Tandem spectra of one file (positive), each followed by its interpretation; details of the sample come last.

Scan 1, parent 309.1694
peak_list = [(81.0706, 19, "C6H9+"), (93.0704, 18, "C7H9+"), (95.0861, 38, "C7H11+"), (97.0653, 24, "C6H9O+"), (107.0860, 17, "C8H11+"), (109.1015, 16, "C8H13+"), (111.0808, 100, "C7H11O+ loss of C10H14O4"), (119.0857, 24, "C9H11+ loss of C8H14O5"), (121.1014, 16), (133.1013, 17), (151.1119, 16, "C10H15O+ loss of C7H10O4"), (179.1068, 26, "C11H15O2+ loss of C6H10O3"), (207.1016, 82, "C12H15O3+ loss of C5H10O2"), (309.1702, 24, "precursor")]
Call: Ion formula C17H25O5+; adduct and structure open. Confidence 0.97. RT 9.8 min.

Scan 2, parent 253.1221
peak_list = [(81.0705, 5, "C6H9+ loss of C11H8O2"), (95.0860, 6, "C7H11+ loss of C10H6O2"), (105.0339, 5, "C7H5O+ loss of C10H12O"), (119.0858, 5, "C9H11+ loss of C8H6O2"), (175.0754, 82, "C11H11O2+ loss of C6H6"), (175.1481, 8), (185.1325, 8), (193.1588, 4), (203.1431, 10), (207.0805, 10, "C15H11O+ loss of C2H6O"), (221.1536, 15), (225.1849, 13), (235.1117, 100, "C17H15O+ loss of H2O"), (253.1221, 70, "precursor")]
Call: C17H17O2+; most likely C17H16O2 as [M+H]+. No structure assigned. Confidence 0.95. RT 9.8 min.

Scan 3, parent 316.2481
peak_list = [(81.0705, 18, "C6H9+"), (95.0860, 100, "C7H11+"), (97.1017, 20, "C7H13+"), (109.1015, 22, "C8H13+"), (121.1014, 24), (125.0963, 38, "C8H13O+ loss of C9H21NO3"), (171.1017, 24, "C9H15O3+ loss of C8H19NO"), (189.1122, 56, "C9H17O4+ loss of C8H17N"), (203.1279, 17, "C10H19O4+ loss of C7H15N"), (203.1795, 38, "C15H23+ loss of C2H11NO4"), (207.1744, 19, "C14H23O+ loss of C3H11NO3"), (249.1849, 27, "C16H25O2+ loss of CH9NO2"), (253.2162, 28, "C16H29O2+ loss of CH5NO2"), (281.2112, 64, "C17H29O3+ loss of H2O + NH3")]
Call: Ion formula C17H34NO4+; adduct and structure open. Confidence 1.00. RT 9.8 min.

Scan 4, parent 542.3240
peak_list = [(86.0970, 23, "C5H12N+"), (104.1074, 81, "C5H14NO+"), (125.0000, 10, "C2H6O4P+"), (184.0735, 100, "C5H15NO4P+"), (524.3132, 6), (542.3240, 12, "precursor")]
Call: Fragments are those of a lysophosphatidylcholine. Mass fits LPC 20:5, C28H48NO7P, as [M+H]+. RT 9.8 min.

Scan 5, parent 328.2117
peak_list = [(95.0859, 10, "C7H11+"), (99.0809, 45, "C6H11O+"), (101.0238, 20, "C4H5O3+"), (109.1015, 21, "C8H13+"), (137.0961, 15, "C9H13O+ loss of C8H17NO4"), (141.0910, 5, "C8H13O2+ loss of C9H17NO3"), (155.1067, 29, "C9H15O2+ loss of C8H15NO3"), (167.1069, 22, "C10H15O2+ loss of C7H15NO3"), (185.1173, 17, "C10H17O3+ loss of C7H13NO2"), (211.1691, 23, "C13H23O2+ loss of C4H7NO3"), (265.1800, 15, "C16H25O3+ loss of CH5NO2"), (275.2008, 9), (293.2103, 18), (311.1855, 100, "C17H27O5+ loss of NH3")]
Call: Ion formula C17H30NO5+; adduct and structure open. Confidence 0.99. RT 9.8 min.

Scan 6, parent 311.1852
peak_list = [(81.0705, 65, "C6H9+"), (93.0704, 39, "C7H9+"), (95.0860, 100, "C7H11+"), (99.0810, 34, "C6H11O+"), (107.0859, 39, "C8H11+"), (109.1015, 73, "C8H13+"), (121.1013, 54), (133.1014, 34), (135.1170, 35, "C10H15+ loss of C7H12O5"), (137.0962, 40, "C9H13O+ loss of C8H14O4"), (265.1805, 67, "C16H25O3+ loss of CH2O2"), (275.2008, 35), (293.2114, 52), (293.2475, 35)]
Call: Ion formula C17H27O5+; adduct and structure open. Confidence 1.00. May be an in-source fragment of scan 5. RT 9.8 min.

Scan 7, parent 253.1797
peak_list = [(81.0705, 32, "C6H9+ loss of C9H16O3"), (93.0704, 27, "C7H9+ loss of C8H16O3"), (95.0496, 44, "C6H7O+ loss of C9H18O2"), (95.0860, 28, "C7H11+ loss of C8H14O3"), (105.0339, 27, "C7H5O+ loss of C8H20O2"), (107.0859, 21, "C8H11+ loss of C7H14O3"), (119.0858, 23, "C9H11+ loss of C6H14O3"), (133.0649, 34, "C9H9O+ loss of C6H16O2"), (133.1012, 28), (135.1169, 24, "C10H15+ loss of C5H10O3"), (155.0104, 41), (225.1849, 32, "C14H25O2+ loss of CO"), (235.1693, 90, "C15H23O2+ loss of H2O"), (253.1799, 100, "precursor")]
Call: Ion formula C15H25O3+; adduct and structure open. Confidence 1.00. RT 9.8 min.

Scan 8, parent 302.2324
peak_list = [(81.0705, 7, "C6H9+"), (85.0654, 5, "C5H9O+"), (93.0704, 5, "C7H9+"), (95.0496, 10, "C6H7O+"), (95.0860, 7, "C7H11+"), (113.0601, 5, "C6H9O2+ loss of C10H23NO2"), (135.1170, 5, "C10H15+ loss of C6H17NO4"), (189.1637, 6, "C14H21+ loss of C2H11NO4"), (225.1848, 19, "C14H25O2+ loss of C2H7NO2"), (235.1692, 45, "C15H23O2+ loss of CH9NO2"), (253.1797, 100, "C15H25O3+ loss of CH7NO"), (267.1956, 11, "C16H27O3+ loss of H2O + NH3")]
Call: C16H32NO4+; most likely C16H28O4 as [M+NH4]+. No structure assigned. Confidence 0.97. RT 9.8 min.

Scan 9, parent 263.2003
peak_list = [(81.0705, 18, "C6H9+ loss of C11H18O2"), (93.0704, 18, "C7H9+ loss of C10H18O2"), (95.0860, 29, "C7H11+ loss of C10H16O2"), (107.0859, 21, "C8H11+ loss of C9H16O2"), (121.1014, 24), (123.0807, 20, "C8H11O+ loss of C9H16O"), (135.1170, 18, "C10H15+ loss of C7H12O2"), (137.0961, 23, "C9H13O+ loss of C8H14O"), (151.1119, 19, "C10H15O+ loss of C7H12O"), (161.0961, 22, "C11H13O+ loss of C6H14O"), (217.1950, 24, "C16H25+ loss of CH2O2"), (235.2057, 56, "C16H27O+ loss of CO"), (245.1537, 21), (263.2010, 100, "precursor")]
Call: Ion formula C17H27O2+; adduct and structure open. Possibly formed in the source. Confidence 1.00. RT 9.9 min.

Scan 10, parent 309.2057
peak_list = [(81.0705, 55, "C6H9+"), (95.0860, 71, "C7H11+"), (109.1016, 45, "C8H13+"), (115.0393, 100, "C5H7O3+ loss of C13H22O"), (119.0858, 36, "C9H11+ loss of C9H18O4"), (133.1012, 48), (137.0599, 47, "C8H9O2+ loss of C10H20O2"), (165.0549, 42, "C9H9O3+ loss of C9H20O"), (175.1118, 40, "C12H15O+ loss of C6H14O3"), (179.1064, 36, "C11H15O2+ loss of C7H14O2"), (193.1224, 86, "C12H17O2+ loss of C6H12O2"), (203.1068, 46), (221.1167, 51), (281.2112, 56, "C17H29O3+ loss of CO")]
Call: Ion formula C18H29O4+; adduct and structure open. Confidence 0.99. RT 9.9 min.

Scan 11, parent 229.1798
peak_list = [(81.0704, 44, "C6H9+ loss of C7H16O3"), (83.0861, 31, "C6H11+ loss of C7H14O3"), (93.0704, 11, "C7H9+ loss of C6H16O3"), (95.0859, 99, "C7H11+ loss of C6H14O3"), (97.0652, 8, "C6H9O+ loss of C7H16O2"), (97.1016, 8, "C7H13+ loss of C6H12O3"), (105.0702, 8, "C8H9+ loss of C5H16O3"), (109.1014, 34, "C8H13+ loss of C5H12O3"), (121.1013, 26), (133.1012, 10), (151.1480, 40, "C11H19+ loss of C2H6O3"), (161.1323, 31, "C12H17+ loss of CH8O3"), (197.1535, 14, "C12H21O2+ loss of CH4O"), (215.1640, 100, "C12H23O3+ loss of CH2")]
Call: C13H25O3+; most likely C13H24O3 as [M+H]+. No structure assigned. Class: Fatty Acyls. Confidence 0.99. RT 9.9 min.

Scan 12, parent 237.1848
peak_list = [(89.0602, 7), (93.0704, 4, "C7H9+ loss of C8H16O2"), (95.0496, 100, "C6H7O+ loss of C9H18O"), (95.0861, 4, "C7H11+ loss of C8H14O2"), (99.0445, 4, "C5H7O2+ loss of C10H18"), (109.0652, 21, "C7H9O+ loss of C8H16O"), (121.1014, 6), (149.0234, 9), (161.1324, 4, "C12H17+ loss of C3H8O2"), (163.0390, 19), (165.1274, 11, "C11H17O+ loss of C4H8O"), (179.1431, 35, "C12H19O+ loss of C3H6O"), (237.1845, 9, "precursor")]
Call: Ion formula C15H25O2+; adduct and structure open. Confidence 1.00. RT 9.9 min.

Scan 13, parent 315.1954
peak_list = [(105.0339, 24, "C7H5O+"), (149.0598, 100, "C9H9O2+ loss of C11H18O"), (223.0638, 25), (225.0430, 41), (227.0222, 11), (299.0617, 13)]
Call: Ion formula C20H27O3+; adduct and structure open. Confidence 1.00. RT 9.9 min.

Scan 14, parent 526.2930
peak_list = [(79.0549, 16, "C6H7+"), (81.0705, 11, "C6H9+"), (91.0548, 18, "C7H7+"), (93.0704, 18, "C7H9+"), (95.0860, 10, "C7H11+"), (105.0703, 11, "C8H9+"), (107.0859, 8, "C8H11+"), (117.0702, 7, "C9H9+"), (119.0858, 10, "C9H11+"), (121.1015, 6), (131.0857, 10, "C10H11+"), (133.1014, 7), (145.1013, 7), (385.2739, 100, "C25H37O3+ loss of C2H8NO4P")]
Call: Fragments are those of a lysophosphatidylethanolamine. Mass fits LPE 22:6, C27H44NO7P, as [M+H]+. The chain is known only by its carbons and double bonds. RT 9.9 min.

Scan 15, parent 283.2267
peak_list = [(81.0705, 19, "C6H9+"), (93.0704, 10, "C7H9+ loss of C10H22O3"), (95.0861, 27, "C7H11+ loss of C10H20O3"), (107.0859, 13, "C8H11+ loss of C9H20O3"), (109.1015, 16, "C8H13+ loss of C9H18O3"), (111.0443, 12), (119.0858, 10, "C9H11+ loss of C8H20O3"), (121.1015, 15), (135.1170, 12, "C10H15+ loss of C7H16O3"), (159.1171, 8), (175.1482, 11), (223.1687, 8), (229.1952, 9, "C17H25+ loss of 3 H2O"), (265.2162, 100, "C17H29O2+ loss of H2O")]
Call: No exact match. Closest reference: FA 18:2;O ([M+H]+ 297.2424), shifted by -14.0157 (-CH2). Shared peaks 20, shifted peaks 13. That gives C17H30O3 ([M+H]+). The formula is firmer than the structure. RT 9.9 min.

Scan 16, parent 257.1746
peak_list = [(81.0705, 62, "C6H9+ loss of C8H16O4"), (83.0861, 41, "C6H11+ loss of C8H14O4"), (95.0860, 100, "C7H11+ loss of C7H14O4"), (97.1016, 36, "C7H13+ loss of C7H12O4"), (109.1015, 67, "C8H13+ loss of C6H12O4"), (111.1171, 16, "C8H15+ loss of C6H10O4"), (121.1013, 30), (123.1170, 29, "C9H15+ loss of C5H10O4"), (137.1324, 15, "C10H17+ loss of C4H8O4"), (147.1168, 13, "C11H15+ loss of C3H10O4"), (175.1481, 19, "C13H19+ loss of CH6O4"), (193.1951, 17), (203.1793, 21), (257.1748, 26, "precursor")]
Call: Ion formula C14H25O4+; adduct and structure open. Class: Fatty Acyls. Confidence 1.00. RT 10.0 min.

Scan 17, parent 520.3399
peak_list = [(86.0971, 11, "C5H12N+"), (125.0002, 7, "C2H6O4P+"), (184.0735, 100, "C5H15NO4P+"), (236.1492, 12)]
Call: [M+H]+ of LPC 18:2, C26H50NO7P (rule-based lipid annotation). Double-bond position and branching are not determined. RT 10.0 min.

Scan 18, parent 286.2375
peak_list = [(81.0705, 13, "C6H9+"), (95.0861, 16, "C7H11+ loss of C9H21NO3"), (109.1015, 15, "C8H13+ loss of C8H19NO3"), (121.1015, 13), (135.1170, 13, "C10H15+ loss of C6H17NO3"), (149.1325, 9, "C11H17+ loss of C5H15NO3"), (191.1794, 15, "C14H23+ loss of C2H9NO3"), (208.2061, 16, "C14H26N+ loss of C2H6O3"), (209.1901, 9, "C14H25O+ loss of C2H7NO2"), (233.1900, 9, "C16H25O+ loss of 2 H2O + NH3"), (236.2010, 10, "C15H26NO+ loss of CH6O2"), (251.2006, 48, "C16H27O2+ loss of H2O + NH3"), (254.2114, 100, "C15H28NO2+ loss of CH4O"), (269.2110, 11, "C16H29O3+ loss of NH3")]
Call: C16H32NO3+; most likely C16H31NO3 as [M+H]+. No structure assigned. Confidence 0.96. RT 10.0 min.

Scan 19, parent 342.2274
peak_list = [(107.0860, 9, "C8H11+"), (149.0961, 36, "C10H13O+ loss of C8H19NO4"), (191.1066, 21), (201.1638, 18, "C15H21+ loss of C3H11NO5"), (219.1016, 11), (229.1588, 49, "C16H21O+ loss of C2H11NO4"), (247.1693, 34, "C16H23O2+ loss of C2H9NO3"), (257.1536, 23, "C17H21O2+ loss of CH11NO3"), (275.1641, 96, "C17H23O3+ loss of CH9NO2"), (279.1955, 100, "C17H27O3+ loss of CH5NO2"), (293.1747, 63, "C17H25O4+ loss of CH7NO"), (307.2266, 22), (311.1853, 24, "C17H27O5+ loss of CH5N"), (325.2012, 46, "C18H29O5+ loss of NH3")]
Call: C18H32NO5+; most likely C18H28O5 as [M+NH4]+. No structure assigned. Confidence 0.99. RT 10.0 min.

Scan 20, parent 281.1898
peak_list = [(79.0549, 49, "C6H7+"), (81.0705, 67, "C6H9+"), (83.0861, 40, "C6H11+ loss of C14H14O"), (91.0547, 41, "C7H7+ loss of C13H18O"), (93.0704, 91, "C7H9+ loss of C13H16O"), (95.0860, 69, "C7H11+ loss of C13H14O"), (107.0859, 60, "C8H11+ loss of C12H14O"), (119.0857, 54, "C9H11+ loss of C11H14O"), (121.1014, 100), (133.1013, 60), (135.1169, 55, "C10H15+ loss of C10H10O"), (147.1169, 43, "C11H15+ loss of C9H10O"), (161.1324, 40, "C12H17+ loss of C8H8O"), (263.2009, 49)]
Call: Ion formula C20H25O+; adduct and structure open. Confidence 1.00. RT 10.0 min.

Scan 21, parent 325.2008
peak_list = [(81.0705, 82, "C6H9+"), (93.0704, 53, "C7H9+"), (95.0860, 100, "C7H11+"), (107.0860, 59, "C8H11+"), (109.1015, 80, "C8H13+"), (121.1014, 62), (133.1014, 49), (135.1169, 55, "C10H15+ loss of C8H14O5"), (149.0962, 54, "C10H13O+ loss of C8H16O4"), (275.1649, 56, "C17H23O3+ loss of CH6O2"), (279.1962, 64, "C17H27O3+ loss of CH2O2"), (289.2172, 89), (307.2270, 86), (307.2638, 58)]
Call: Ion formula C18H29O5+; adduct and structure open. Confidence 0.97. RT 10.0 min.
Possible structures for C18H28O5 [M+H]+ (probability): Hymeglusin, CC(=CC(=O)O)C=C(C)CC(C)CCCCC1OC(=O)C1CO 0.15; other 0.85

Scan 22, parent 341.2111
peak_list = [(81.0705, 41, "C6H9+"), (90.0556, 37), (93.0703, 35, "C7H9+"), (95.0860, 52, "C7H11+"), (105.0702, 33, "C8H9+"), (107.0859, 38, "C8H11+"), (109.1014, 43, "C8H13+"), (119.0857, 36, "C9H11+"), (121.1015, 56), (131.0857, 33, "C10H11+"), (133.1013, 37), (159.0806, 100, "C11H11O+ loss of C11H18O2"), (281.1901, 84, "C20H25O+ loss of C2H4O2"), (341.2109, 90, "precursor")]
Call: Ion formula C22H29O3+; adduct and structure open. Confidence 1.00. RT 10.0 min.
Possible structures (probability): CC(=O)OC(=O)C=C(C)C=CC=C(C)C=CC1=C(C)C=CCC1(C)C as [M+H]+ 0.09; CC(=O)OC1CC(C)(C)C(=C=CC(C)=CC=CC(C)=CC=O)C(C)(O)C1 as [M+H-H2O]+ 0.04; other 0.87

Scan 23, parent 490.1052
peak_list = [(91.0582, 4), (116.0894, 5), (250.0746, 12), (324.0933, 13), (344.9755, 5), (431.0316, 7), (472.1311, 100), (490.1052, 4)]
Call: Unassigned. RT 10.0 min.

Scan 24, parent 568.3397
peak_list = [(86.0970, 20, "C5H12N+"), (104.1074, 67, "C5H14NO+"), (125.0001, 9, "C2H6O4P+"), (184.0735, 100, "C5H15NO4P+"), (371.2435, 4), (465.2978, 25, "C23H46O7P+ loss of C7H5N"), (550.3298, 6, "C30H49NO6P+ loss of H2O"), (568.3408, 11, "precursor")]
Call: lysophosphatidylcholine; LPC 22:6; C30H50NO7P; [M+H]+. RT 10.0 min.

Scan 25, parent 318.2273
peak_list = [(81.0705, 9, "C6H9+"), (93.0705, 5, "C7H9+"), (95.0860, 11, "C7H11+"), (107.0859, 6, "C8H11+"), (109.1014, 5, "C8H13+"), (111.0444, 17, "C6H7O2+"), (121.1015, 8), (163.1481, 7, "C12H19+ loss of C4H13NO5"), (173.1327, 7, "C13H17+ loss of C3H15NO5"), (181.1587, 26, "C12H21O+ loss of C4H11NO4"), (209.1538, 11, "C13H21O2+ loss of C3H11NO3"), (237.1483, 39, "C14H21O3+ loss of C2H11NO2"), (255.1589, 100, "C14H23O4+ loss of C2H9NO"), (269.1750, 24, "C15H25O4+ loss of CH7NO")]
Call: C16H32NO5+; most likely C16H28O5 as [M+NH4]+. No structure assigned. Confidence 0.97. RT 10.0 min.

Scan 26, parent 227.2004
peak_list = [(81.0705, 35, "C6H9+ loss of C8H18O2"), (83.0861, 16, "C6H11+ loss of C8H16O2"), (85.0654, 17, "C5H9O+ loss of C9H18O"), (93.0704, 18, "C7H9+ loss of C7H18O2"), (95.0860, 59, "C7H11+ loss of C7H16O2"), (97.1017, 10, "C7H13+ loss of C7H14O2"), (107.0859, 20, "C8H11+ loss of C6H16O2"), (109.1015, 52, "C8H13+ loss of C6H14O2"), (121.1014, 20), (123.1170, 10, "C9H15+ loss of C5H12O2"), (135.1169, 31), (149.1325, 13, "C11H17+ loss of C3H10O2"), (191.1794, 17, "C14H23+ loss of 2 H2O"), (227.2005, 100, "precursor")]
Call: Ion formula C14H27O2+; adduct and structure open. Confidence 1.00. RT 10.0 min.

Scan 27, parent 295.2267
peak_list = [(81.0705, 52, "C6H9+"), (93.0704, 25, "C7H9+"), (95.0860, 73, "C7H11+"), (107.0859, 29, "C8H11+ loss of C10H20O3"), (109.1015, 55, "C8H13+ loss of C10H18O3"), (119.0857, 25, "C9H11+ loss of C9H20O3"), (121.1015, 31), (123.1171, 29, "C9H15+ loss of C9H16O3"), (133.1013, 23), (135.1168, 26, "C10H15+ loss of C8H16O3"), (149.1323, 24, "C11H17+ loss of C7H14O3"), (267.2317, 66), (277.2157, 43), (295.2266, 100, "precursor")]
Call: Ion formula C18H31O3+; adduct and structure open. Confidence 1.00. RT 10.1 min.

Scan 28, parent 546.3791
peak_list = [(81.0707, 3, "C6H9+"), (91.0548, 3, "C7H7+"), (93.0704, 4, "C7H9+"), (95.0861, 4, "C7H11+"), (100.1125, 7, "C6H14N+"), (104.1074, 17), (105.0704, 3, "C8H9+"), (119.0856, 3, "C9H11+"), (131.0859, 2, "C10H11+"), (132.1021, 4, "C6H14NO2+"), (144.1022, 4, "C7H14NO2+"), (162.1125, 4, "C7H16NO3+"), (236.1495, 15, "C10H22NO5+"), (546.3785, 100, "precursor")]
Call: [M+H]+ of LDGTS 22:6, C32H51NO6 (rule-based lipid annotation). RT 10.1 min.

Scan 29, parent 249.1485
peak_list = [(79.0549, 5, "C6H7+ loss of C9H14O3"), (81.0705, 4, "C6H9+ loss of C9H12O3"), (85.0290, 100, "C4H5O2+ loss of C11H16O"), (93.0704, 4, "C7H9+ loss of C8H12O3"), (107.0496, 11, "C7H7O+ loss of C8H14O2"), (107.0859, 6, "C8H11+ loss of C7H10O3"), (127.0392, 41, "C6H7O3+ loss of C9H14"), (149.0598, 4, "C9H9O2+ loss of C6H12O"), (149.0962, 4, "C10H13O+ loss of C5H8O2"), (166.0624, 5), (249.1487, 18, "precursor")]
Call: Ion formula C15H21O3+; adduct and structure open. Confidence 1.00. RT 10.1 min.

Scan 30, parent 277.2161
peak_list = [(81.0705, 25, "C6H9+ loss of C12H20O2"), (93.0704, 20, "C7H9+ loss of C11H20O2"), (95.0861, 28, "C7H11+ loss of C11H18O2"), (107.0859, 22, "C8H11+ loss of C10H18O2"), (119.0859, 17, "C9H11+ loss of C9H18O2"), (121.1014, 27), (135.1169, 20, "C10H15+ loss of C8H14O2"), (137.0962, 18, "C9H13O+ loss of C9H16O"), (203.1065, 21), (231.2109, 17, "C17H27+ loss of CH2O2"), (245.1170, 34), (245.1534, 19), (249.2215, 45, "C17H29O+ loss of CO"), (277.2158, 100, "precursor")]
Call: Ion formula C18H29O2+; adduct and structure open. Confidence 1.00. May be an in-source fragment of scan 27. RT 10.1 min.

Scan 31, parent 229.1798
peak_list = [(81.0705, 53, "C6H9+ loss of C7H16O3"), (83.0861, 31, "C6H11+ loss of C7H14O3"), (95.0861, 100, "C7H11+ loss of C6H14O3"), (99.0081, 64), (99.0446, 27, "C5H7O2+ loss of C8H18O"), (105.0703, 30, "C8H9+ loss of C5H16O3"), (107.0859, 20, "C8H11+ loss of C5H14O3"), (109.1016, 68, "C8H13+ loss of C5H12O3"), (119.0858, 23, "C9H11+ loss of C4H14O3"), (151.0389, 24), (169.1587, 94, "C11H21O+ loss of C2H4O2"), (175.1481, 19, "C13H19+ loss of 3 H2O"), (197.1536, 23, "C12H21O2+ loss of CH4O"), (229.1801, 34, "precursor")]
Call: C13H25O3+; most likely C13H24O3 as [M+H]+. No structure assigned. Confidence 0.90. RT 10.2 min.
Possible structures for C13H24O3 [M+H]+ (probability): Methyl 5-oxododecanoate, CCCCCCCC(=O)CCCC(=O)OC 0.28; methyl 8-oxododecanoate, CCCCC(=O)CCCCCCC(=O)OC 0.04; other 0.68

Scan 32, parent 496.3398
peak_list = [(86.0970, 20, "C5H12N+"), (104.1074, 82, "C5H14NO+"), (125.0000, 7, "C2H6O4P+"), (184.0734, 100, "C5H15NO4P+"), (478.3294, 9, "C24H49NO6P+ loss of H2O"), (496.3400, 19, "precursor")]
Call: LPC 16:0, C24H50NO7P, [M+H]+; lysophosphatidylcholine by its class-specific fragments. Branching and the place of the chain on the backbone are not determined. RT 10.3 min.

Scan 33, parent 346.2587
peak_list = [(81.0705, 35, "C6H9+"), (95.0860, 38, "C7H11+"), (109.1015, 28, "C8H13+"), (121.1014, 30), (123.1170, 13, "C9H15+"), (135.1169, 35, "C10H15+"), (137.0961, 15, "C9H13O+"), (145.1012, 13), (201.1638, 96, "C15H21+ loss of C3H15NO5"), (203.1794, 18, "C15H23+ loss of C3H13NO5"), (219.1743, 100, "C15H23O+ loss of C3H13NO4"), (221.1900, 16, "C15H25O+ loss of C3H11NO4"), (247.1693, 13, "C16H23O2+ loss of C2H13NO3"), (251.2005, 90, "C16H27O2+ loss of C2H9NO3")]
Call: C18H36NO5+; most likely C18H32O5 as [M+NH4]+. No structure assigned. Confidence 0.98. RT 10.3 min.

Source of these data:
Source given for the study: environmental samples
Acquired on: Q Exactive
Study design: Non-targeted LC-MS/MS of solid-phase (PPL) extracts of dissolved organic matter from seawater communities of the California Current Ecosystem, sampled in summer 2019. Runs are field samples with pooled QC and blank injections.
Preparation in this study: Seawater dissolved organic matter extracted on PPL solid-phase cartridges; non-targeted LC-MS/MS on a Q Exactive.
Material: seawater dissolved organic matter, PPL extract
Extract: PPL solid-phase extraction
Setting: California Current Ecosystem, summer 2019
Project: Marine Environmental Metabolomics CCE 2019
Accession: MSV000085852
